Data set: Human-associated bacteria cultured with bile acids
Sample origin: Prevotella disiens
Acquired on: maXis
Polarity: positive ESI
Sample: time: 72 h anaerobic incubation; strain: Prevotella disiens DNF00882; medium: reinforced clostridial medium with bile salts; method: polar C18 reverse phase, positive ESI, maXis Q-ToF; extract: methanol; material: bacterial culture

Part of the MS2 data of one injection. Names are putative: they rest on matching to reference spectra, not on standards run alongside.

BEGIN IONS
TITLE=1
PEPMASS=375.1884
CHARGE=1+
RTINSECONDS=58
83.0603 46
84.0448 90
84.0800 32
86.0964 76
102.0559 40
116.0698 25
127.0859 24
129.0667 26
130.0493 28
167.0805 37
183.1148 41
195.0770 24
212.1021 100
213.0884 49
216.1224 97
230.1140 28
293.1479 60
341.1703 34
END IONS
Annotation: Likely formula C15H26N4O7 ([M+H]+, ion C15H27N4O7+).
Peak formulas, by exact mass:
  83.0603 C4H7N2+
  84.0448 C4H6NO+
  84.0800 C5H10N+
  86.0964 C5H12N+
  102.0559 C4H8NO2+
  116.0698 C5H10NO2+
  127.0859 C6H11N2O+
  129.0667 C5H9N2O2+
  130.0493 C5H8NO3+
  167.0805 C8H11N2O2+
  195.0770 C9H11N2O3+
  212.1021 C9H14N3O3+
  213.0884 C12H11N3O+•
  216.1224 C10H18NO4+
  230.1140 C9H16N3O4+
Possible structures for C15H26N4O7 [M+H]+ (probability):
  Gln-Glu-Val, CC(C)C(NC(=O)C(CCC(=O)O)NC(=O)C(N)CCC(N)=O)C(=O)O (0.09)
  Glu-Gln-Val, CC(C)C(NC(=O)C(CCC(N)=O)NC(=O)C(N)CCC(=O)O)C(=O)O (0.04)
  none of these (0.87)

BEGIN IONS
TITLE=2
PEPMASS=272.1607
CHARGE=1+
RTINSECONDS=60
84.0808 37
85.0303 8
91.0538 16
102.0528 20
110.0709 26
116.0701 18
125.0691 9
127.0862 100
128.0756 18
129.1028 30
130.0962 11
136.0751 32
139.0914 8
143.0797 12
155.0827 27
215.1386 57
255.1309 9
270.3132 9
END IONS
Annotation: Likely formula C12H21N3O4 ([M+H]+, ion C12H22N3O4+). Likely class: Carboxylic acids and derivatives.
Peak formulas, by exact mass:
  84.0808 C5H10N+
  91.0538 C7H7+
  110.0709 C5H8N3+
  116.0701 C5H10NO2+
  127.0862 C6H11N2O+
  129.1028 C6H13N2O+
  136.0751 C8H10NO+
  215.1386 C10H19N2O3+
Possible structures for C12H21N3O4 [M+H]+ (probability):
  Pro-Gly-Val, CC(C)C(NC(=O)CNC(=O)C1CCCN1)C(=O)O (0.21)
  none of these (0.79)

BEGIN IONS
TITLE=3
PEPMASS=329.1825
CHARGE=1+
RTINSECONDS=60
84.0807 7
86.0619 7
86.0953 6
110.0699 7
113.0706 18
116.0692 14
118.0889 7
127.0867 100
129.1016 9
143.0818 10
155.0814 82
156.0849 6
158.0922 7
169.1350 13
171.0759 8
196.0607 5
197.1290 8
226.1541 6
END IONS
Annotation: Likely formula C14H24N4O5 ([M+H]+, ion C14H25N4O5+).
Peak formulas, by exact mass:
  84.0807 C5H10N+
  113.0706 C5H9N2O+
  127.0867 C6H11N2O+
  129.1016 C6H13N2O+
  143.0818 C6H11N2O2+
  155.0814 C7H11N2O2+
  158.0922 C6H12N3O2+
  171.0759 C7H11N2O3+
  196.0607 C9H10NO4+
  197.1290 C10H17N2O2+
  226.1541 C11H20N3O2+
Possible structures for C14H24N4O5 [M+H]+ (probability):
  CC(C)C(NC(=O)C1CCCN1C(=O)CN)C(=O)NCC(=O)O (in silico) (0.13)
  none of these (0.87)

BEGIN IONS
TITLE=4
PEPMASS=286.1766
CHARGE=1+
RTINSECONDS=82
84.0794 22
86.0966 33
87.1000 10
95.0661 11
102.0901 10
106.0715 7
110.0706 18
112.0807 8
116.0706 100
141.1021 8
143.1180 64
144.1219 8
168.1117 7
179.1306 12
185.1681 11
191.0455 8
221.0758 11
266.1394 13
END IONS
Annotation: Likely formula C13H23N3O4 ([M+H]+, ion C13H24N3O4+).
Peak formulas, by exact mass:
  86.0966 C5H12N+
  110.0706 C5H8N3+
  116.0706 C5H10NO2+
  141.1021 C7H13N2O+
  143.1180 C7H15N2O+
  179.1306 C11H17NO+•
Possible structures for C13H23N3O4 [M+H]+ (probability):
  Gly-Leu-Pro, CC(C)CC(NC(=O)CN)C(=O)N1CCCC1C(=O)O (0.14)
  CC(C)CC(N)C(=O)NCC(=O)N1CCCC1C(=O)O (0.13)
  Gly-Ile-Pro, CCC(C)C(NC(=O)CN)C(=O)N1CCCC1C(=O)O (0.12)
  Ile-Gly-Pro, CCC(C)C(N)C(=O)NCC(=O)N1CCCC1C(=O)O (0.10)
  Val-Ala-Pro, CC(NC(=O)C(N)C(C)C)C(=O)N1CCCC1C(=O)O (0.06)
  none of these (0.45)

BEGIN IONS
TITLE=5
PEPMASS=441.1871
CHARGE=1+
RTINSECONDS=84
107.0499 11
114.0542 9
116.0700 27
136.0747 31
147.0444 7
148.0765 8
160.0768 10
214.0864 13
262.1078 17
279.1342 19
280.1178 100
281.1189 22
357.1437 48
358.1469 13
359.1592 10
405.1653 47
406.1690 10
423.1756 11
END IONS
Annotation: Likely formula C20H28N2O9 ([M+H]+, ion C20H29N2O9+).
Peak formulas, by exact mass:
  107.0499 C7H7O+
  114.0542 C5H8NO2+
  116.0700 C5H10NO2+
  136.0747 C8H10NO+
  147.0444 C9H7O2+
  148.0765 C9H10NO+
  214.0864 C13H12NO2+
  262.1078 C14H16NO4+
  279.1342 C14H19N2O4+
  280.1178 C14H18NO5+
  357.1437 C19H21N2O5+
  359.1592 C19H23N2O5+
  405.1653 C20H25N2O7+
  423.1756 C20H27N2O8+
Possible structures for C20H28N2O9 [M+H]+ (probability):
  O=C(CNC(Cc1ccc(O)cc1)C(=O)N1CCCC1C(=O)O)C(O)C(O)C(O)CO (in silico) (0.07)
  O=C(O)C1CCCN1C(=O)C(Cc1ccc(O)cc1)NCC1(O)OC(CO)C(O)C1O (in silico) (0.06)
  none of these (0.87)

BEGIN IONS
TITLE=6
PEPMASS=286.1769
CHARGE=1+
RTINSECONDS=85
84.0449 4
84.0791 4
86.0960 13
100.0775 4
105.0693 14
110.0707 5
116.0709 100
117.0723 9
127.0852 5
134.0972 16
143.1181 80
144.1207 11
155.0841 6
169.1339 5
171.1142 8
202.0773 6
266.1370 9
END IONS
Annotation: Likely formula C13H23N3O4 ([M+H]+, ion C13H24N3O4+).
Peak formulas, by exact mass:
  84.0449 C4H6NO+
  86.0960 C5H12N+
  105.0693 C8H9+
  110.0707 C5H8N3+
  116.0709 C5H10NO2+
  134.0972 C9H12N+
  143.1181 C7H15N2O+
  169.1339 C9H17N2O+
Possible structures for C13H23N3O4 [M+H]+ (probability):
  Gly-Leu-Pro, CC(C)CC(NC(=O)CN)C(=O)N1CCCC1C(=O)O (0.26)
  Gly-Ile-Pro, CCC(C)C(NC(=O)CN)C(=O)N1CCCC1C(=O)O (0.11)
  CC(C)CC(N)C(=O)NCC(=O)N1CCCC1C(=O)O (0.05)
  none of these (0.58)

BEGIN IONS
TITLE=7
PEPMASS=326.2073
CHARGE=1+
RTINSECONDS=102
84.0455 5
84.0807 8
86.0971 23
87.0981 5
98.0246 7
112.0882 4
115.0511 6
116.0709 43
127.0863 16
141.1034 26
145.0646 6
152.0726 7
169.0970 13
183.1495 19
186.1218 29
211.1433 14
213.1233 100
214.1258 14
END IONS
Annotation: Likely formula C16H27N3O4 ([M+H]+, ion C16H28N3O4+).
Peak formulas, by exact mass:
  84.0807 C5H10N+
  86.0971 C5H12N+
  98.0246 C4H4NO2+
  115.0511 C4H7N2O2+
  116.0709 C5H10NO2+
  127.0863 C6H11N2O+
  145.0646 C10H9O+
  169.0970 C8H13N2O2+
  183.1495 C10H19N2O+
  211.1433 C11H19N2O2+
  213.1233 C10H17N2O3+
Possible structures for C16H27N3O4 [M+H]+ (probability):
  Ile-Pro-Pro, CCC(C)C(N)C(=O)N1CCCC1C(=O)N1CCCC1C(=O)O (0.28)
  Leu-Pro-Pro, CC(C)CC(N)C(=O)N1CCCC1C(=O)N1CCCC1C(=O)O (0.21)
  none of these (0.51)

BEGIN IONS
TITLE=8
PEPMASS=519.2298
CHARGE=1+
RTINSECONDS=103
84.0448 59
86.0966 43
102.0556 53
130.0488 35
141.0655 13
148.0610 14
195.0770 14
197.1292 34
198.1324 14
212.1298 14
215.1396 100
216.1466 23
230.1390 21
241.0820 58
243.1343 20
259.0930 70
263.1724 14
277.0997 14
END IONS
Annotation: Likely formula C21H34N4O11 ([M+H]+, ion C21H35N4O11+). Likely class: Polypeptides.
Peak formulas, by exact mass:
  84.0448 C4H6NO+
  86.0966 C5H12N+
  102.0556 C4H8NO2+
  141.0655 C6H9N2O2+
  148.0610 C5H10NO4+
  195.0770 C9H11N2O3+
  197.1292 C10H17N2O2+
  212.1298 C14H16N2+•
  215.1396 C10H19N2O3+
  230.1390 C11H20NO4+
  241.0820 C10H13N2O5+
  243.1343 C11H19N2O4+
  259.0930 C10H15N2O6+
  277.0997 C5H17N4O9+
Possible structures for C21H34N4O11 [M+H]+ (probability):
  CC(C)CC(NC(=O)C(N)CCC(=O)O)C(=O)NC(CCC(=O)O)C(=O)NC(CCC(=O)O)C(=O)O (in silico) (0.09)
  CCC(C)C(NC(=O)C(N)CCC(=O)O)C(=O)NC(CCC(=O)O)C(=O)NC(CCC(=O)O)C(=O)O (in silico) (0.04)
  none of these (0.87)

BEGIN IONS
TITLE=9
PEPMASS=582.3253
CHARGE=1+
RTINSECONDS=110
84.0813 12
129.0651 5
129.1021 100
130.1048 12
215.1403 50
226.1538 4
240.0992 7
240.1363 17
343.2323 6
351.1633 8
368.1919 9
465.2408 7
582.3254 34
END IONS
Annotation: Likely formula C26H43N7O8 ([M+H]+, ion C26H44N7O8+).
Peak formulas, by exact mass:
  84.0813 C5H10N+
  129.0651 C5H9N2O2+
  129.1021 C6H13N2O+
  351.1633 C11H23N6O7+
  368.1919 C16H26N5O5+
  582.3254 C26H44N7O8+ (precursor)

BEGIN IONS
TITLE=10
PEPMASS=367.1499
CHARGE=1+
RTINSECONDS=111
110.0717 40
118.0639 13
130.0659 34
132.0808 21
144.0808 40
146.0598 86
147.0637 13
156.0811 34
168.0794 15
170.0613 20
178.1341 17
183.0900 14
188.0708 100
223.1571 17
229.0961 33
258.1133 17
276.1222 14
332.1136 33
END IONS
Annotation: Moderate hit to 1-beta-D-Glucopyranosyl-L-tryptophan, NC(Cc1cn(C2OC(CO)C(O)C(O)C2O)c2ccccc12)C(=O)O; C17H22N2O7 as [M+H]+. The formula is firmer than the structure.
Peak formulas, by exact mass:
  130.0659 C9H8N+
  132.0808 C9H10N+
  144.0808 C10H10N+
  146.0598 C9H8NO+
  156.0811 C11H10N+
  183.0900 C9H13NO3+•
  188.0708 C11H10NO2+
  229.0961 C13H13N2O2+
  258.1133 C15H16NO3+
  276.1222 C15H18NO4+
  332.1136 C17H18NO6+

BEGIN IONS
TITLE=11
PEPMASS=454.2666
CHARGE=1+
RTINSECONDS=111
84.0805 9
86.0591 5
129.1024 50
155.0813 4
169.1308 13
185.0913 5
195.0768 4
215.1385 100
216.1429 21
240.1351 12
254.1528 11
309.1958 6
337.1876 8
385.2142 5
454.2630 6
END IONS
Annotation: Likely formula C21H35N5O6 ([M+H]+, ion C21H36N5O6+).
Peak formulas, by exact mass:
  84.0805 C5H10N+
  86.0591 C4H8NO+
  129.1024 C6H13N2O+
  155.0813 C7H11N2O2+
  185.0913 C8H13N2O3+
  195.0768 C9H11N2O3+
  215.1385 C10H19N2O3+
  240.1351 C11H18N3O3+
  309.1958 C20H25N2O+
  337.1876 C16H25N4O4+
  454.2630 C21H36N5O6+ (precursor)
Possible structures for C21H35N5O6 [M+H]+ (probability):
  CC(C)C(NC(=O)C1CCCN1C(=O)C(CCCCN)NC(=O)C1CCC(=O)N1)C(=O)O (in silico) (0.22)
  none of these (0.78)

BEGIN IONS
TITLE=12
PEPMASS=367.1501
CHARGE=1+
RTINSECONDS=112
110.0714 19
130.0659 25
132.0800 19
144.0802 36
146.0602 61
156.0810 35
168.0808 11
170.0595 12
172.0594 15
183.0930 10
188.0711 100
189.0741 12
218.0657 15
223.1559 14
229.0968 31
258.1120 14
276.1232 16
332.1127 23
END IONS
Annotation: [M+H]+ of C17H22N2O7. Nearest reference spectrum 1-beta-D-Glucopyranosyl-L-tryptophan, NC(Cc1cn(C2OC(CO)C(O)C(O)C2O)c2ccccc12)C(=O)O; the fit is partial, so an isomer is as likely.
Peak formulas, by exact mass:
  130.0659 C9H8N+
  132.0800 C9H10N+
  144.0802 C10H10N+
  146.0602 C9H8NO+
  156.0810 C11H10N+
  168.0808 C12H10N+
  170.0595 C11H8NO+
  172.0594 C7H10NO4+
  188.0711 C11H10NO2+
  218.0657 C8H12NO6+
  229.0968 C13H13N2O2+
  258.1120 C15H16NO3+
  276.1232 C15H18NO4+
  332.1127 C17H18NO6+

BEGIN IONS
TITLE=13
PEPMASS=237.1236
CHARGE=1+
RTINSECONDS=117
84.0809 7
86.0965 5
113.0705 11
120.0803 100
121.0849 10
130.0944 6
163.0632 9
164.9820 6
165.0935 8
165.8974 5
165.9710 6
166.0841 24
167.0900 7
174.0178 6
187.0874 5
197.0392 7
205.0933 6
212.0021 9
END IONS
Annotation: Likely formula C12H16N2O3 ([M+H]+, ion C12H17N2O3+).
Peak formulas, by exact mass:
  84.0809 C5H10N+
  86.0965 C5H12N+
  113.0705 C5H9N2O+
  120.0803 C8H10N+
  187.0874 C11H11N2O+
Possible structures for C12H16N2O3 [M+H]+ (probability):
  beta-Ala-Phe, NCCC(=O)NC(Cc1ccccc1)C(=O)O (0.19)
  Ala-phe, CC(N)C(=O)NC(Cc1ccccc1)C(=O)O (0.17)
  none of these (0.64)

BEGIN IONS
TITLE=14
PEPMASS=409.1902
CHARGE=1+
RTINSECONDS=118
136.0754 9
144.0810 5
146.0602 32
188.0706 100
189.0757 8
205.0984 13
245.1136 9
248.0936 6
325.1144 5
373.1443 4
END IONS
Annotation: Composition C22H25N4O4+; not identified further. Likely class: Indoles and derivatives.
Peak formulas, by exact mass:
  136.0754 C8H10NO+
  144.0810 C10H10N+
  146.0602 C9H8NO+
  188.0706 C11H10NO2+
Possible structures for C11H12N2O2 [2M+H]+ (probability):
  Tryptophan, NC(Cc1c[nH]c2ccccc12)C(=O)O (0.30)
  none of these (0.70)

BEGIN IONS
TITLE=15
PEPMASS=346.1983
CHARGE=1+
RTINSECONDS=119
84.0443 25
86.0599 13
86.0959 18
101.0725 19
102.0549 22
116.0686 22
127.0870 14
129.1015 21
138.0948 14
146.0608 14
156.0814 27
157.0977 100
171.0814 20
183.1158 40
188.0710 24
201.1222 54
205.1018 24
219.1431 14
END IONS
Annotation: Likely formula C15H27N3O6 ([M+H]+, ion C15H28N3O6+).
Peak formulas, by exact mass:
  84.0443 C4H6NO+
  86.0599 C4H8NO+
  86.0959 C5H12N+
  102.0549 C4H8NO2+
  127.0870 C6H11N2O+
  129.1015 C6H13N2O+
  146.0608 C9H8NO+
  156.0814 C11H10N+
  157.0977 C7H13N2O2+
  171.0814 C12H11O+
  183.1158 C14H15+
  188.0710 C11H10NO2+
  201.1222 C9H17N2O3+

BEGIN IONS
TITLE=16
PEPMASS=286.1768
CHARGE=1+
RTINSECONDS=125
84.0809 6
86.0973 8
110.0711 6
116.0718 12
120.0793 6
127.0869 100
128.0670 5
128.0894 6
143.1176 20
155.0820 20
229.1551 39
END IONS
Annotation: Likely formula C13H23N3O4 ([M+H]+, ion C13H24N3O4+).
Peak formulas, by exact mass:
  84.0809 C5H10N+
  86.0973 C5H12N+
  110.0711 C5H8N3+
  127.0869 C6H11N2O+
  143.1176 C7H15N2O+
  155.0820 C7H11N2O2+
  229.1551 C11H21N2O3+
Possible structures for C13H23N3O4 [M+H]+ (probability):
  Gly-Pro-Ile, CCC(C)C(NC(=O)C1CCCN1C(=O)CN)C(=O)O (0.15)
  Gly-Pro-Leu, CC(C)CC(NC(=O)C1CCCN1C(=O)CN)C(=O)O (0.13)
  none of these (0.72)

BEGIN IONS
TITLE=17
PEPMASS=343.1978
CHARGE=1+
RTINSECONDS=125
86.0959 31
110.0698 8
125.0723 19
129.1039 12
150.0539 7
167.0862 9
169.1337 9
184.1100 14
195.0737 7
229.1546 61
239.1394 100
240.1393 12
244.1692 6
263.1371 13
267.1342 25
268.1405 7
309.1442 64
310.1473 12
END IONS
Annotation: Likely formula C15H26N4O5 ([M+H]+, ion C15H27N4O5+).
Peak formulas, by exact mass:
  86.0959 C5H12N+
  167.0862 C13H11+
  169.1337 C9H17N2O+
  229.1546 C11H21N2O3+
  239.1394 C12H19N2O3+
  267.1342 C13H19N2O4+

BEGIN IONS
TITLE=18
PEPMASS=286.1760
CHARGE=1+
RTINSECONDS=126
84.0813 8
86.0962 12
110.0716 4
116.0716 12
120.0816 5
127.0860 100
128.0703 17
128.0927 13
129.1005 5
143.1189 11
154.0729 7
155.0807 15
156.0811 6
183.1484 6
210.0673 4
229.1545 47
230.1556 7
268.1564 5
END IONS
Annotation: Likely formula C13H23N3O4 ([M+H]+, ion C13H24N3O4+).
Peak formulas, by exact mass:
  84.0813 C5H10N+
  86.0962 C5H12N+
  110.0716 C5H8N3+
  120.0816 C8H10N+
  127.0860 C6H11N2O+
  128.0703 C6H10NO2+
  155.0807 C7H11N2O2+
  156.0811 C11H10N+
  183.1484 C10H19N2O+
  229.1545 C11H21N2O3+
Possible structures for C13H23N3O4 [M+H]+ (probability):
  Gly-Pro-Ile, CCC(C)C(NC(=O)C1CCCN1C(=O)CN)C(=O)O (0.15)
  Gly-Pro-Leu, CC(C)CC(NC(=O)C1CCCN1C(=O)CN)C(=O)O (0.13)
  none of these (0.72)

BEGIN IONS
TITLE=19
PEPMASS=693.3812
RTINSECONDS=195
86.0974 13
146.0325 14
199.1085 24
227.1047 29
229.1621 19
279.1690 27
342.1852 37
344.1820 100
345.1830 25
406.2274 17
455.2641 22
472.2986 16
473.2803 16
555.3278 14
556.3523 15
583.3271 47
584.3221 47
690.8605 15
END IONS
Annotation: Unknown.

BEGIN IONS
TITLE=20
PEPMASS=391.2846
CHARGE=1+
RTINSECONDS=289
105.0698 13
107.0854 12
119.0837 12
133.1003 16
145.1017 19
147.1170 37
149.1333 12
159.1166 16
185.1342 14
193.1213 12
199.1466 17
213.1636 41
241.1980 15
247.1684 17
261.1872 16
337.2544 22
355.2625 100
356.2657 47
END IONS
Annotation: cholic acid, CC(CCC(=O)O)C1CCC2C3C(O)CC4CC(O)CCC4(C)C3CC(O)C12C or a close isomer (C24H40O5, [M+H-H2O]+).
Peak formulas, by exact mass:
  105.0698 C8H9+
  107.0854 C8H11+
  133.1003 C10H13+
  145.1017 C11H13+
  147.1170 C11H15+
  149.1333 C11H17+
  159.1166 C12H15+
  193.1213 C12H17O2+
  213.1636 C16H21+
  247.1684 C16H23O2+
  337.2544 C24H33O+
  355.2625 C24H35O2+
Possible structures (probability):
  3alpha,12alpha-Dihydroxy-5beta-chol-8-en-24-oic Acid, CC(CCC(=O)O)C1CCC2C3=C(CC(O)C21C)C1(C)CCC(O)CC1CC3 as [M+H]+ (0.16)
  cholic acid, CC(CCC(=O)O)C1CCC2C3C(O)CC4CC(O)CCC4(C)C3CC(O)C12C as [M+H-H2O]+ (0.10)
  avicholic acid, CC(CCC(=O)O)C1C(O)CC2C3C(O)CC4CC(O)CCC4(C)C3CCC21C as [M+H-H2O]+ (0.03)
  none of these (0.71)

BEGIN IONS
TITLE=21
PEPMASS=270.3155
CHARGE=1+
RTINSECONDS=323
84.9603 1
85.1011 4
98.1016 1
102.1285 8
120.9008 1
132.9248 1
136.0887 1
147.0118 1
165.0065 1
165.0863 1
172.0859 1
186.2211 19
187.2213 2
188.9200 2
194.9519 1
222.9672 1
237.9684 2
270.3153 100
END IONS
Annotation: Composition C18H40N+; not identified further.
Peak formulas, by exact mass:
  85.1011 C6H13+
  102.1285 C6H16N+
  186.2211 C12H28N+
  270.3153 C18H40N+ (precursor)

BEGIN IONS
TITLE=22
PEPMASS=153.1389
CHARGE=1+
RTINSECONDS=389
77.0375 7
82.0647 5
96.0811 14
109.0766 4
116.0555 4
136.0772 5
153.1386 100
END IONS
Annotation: Composition C9H17N2+; not identified further.
Peak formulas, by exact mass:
  82.0647 C5H8N+
  96.0811 C6H10N+
  109.0766 C6H9N2+
  153.1386 C9H17N2+ (precursor)
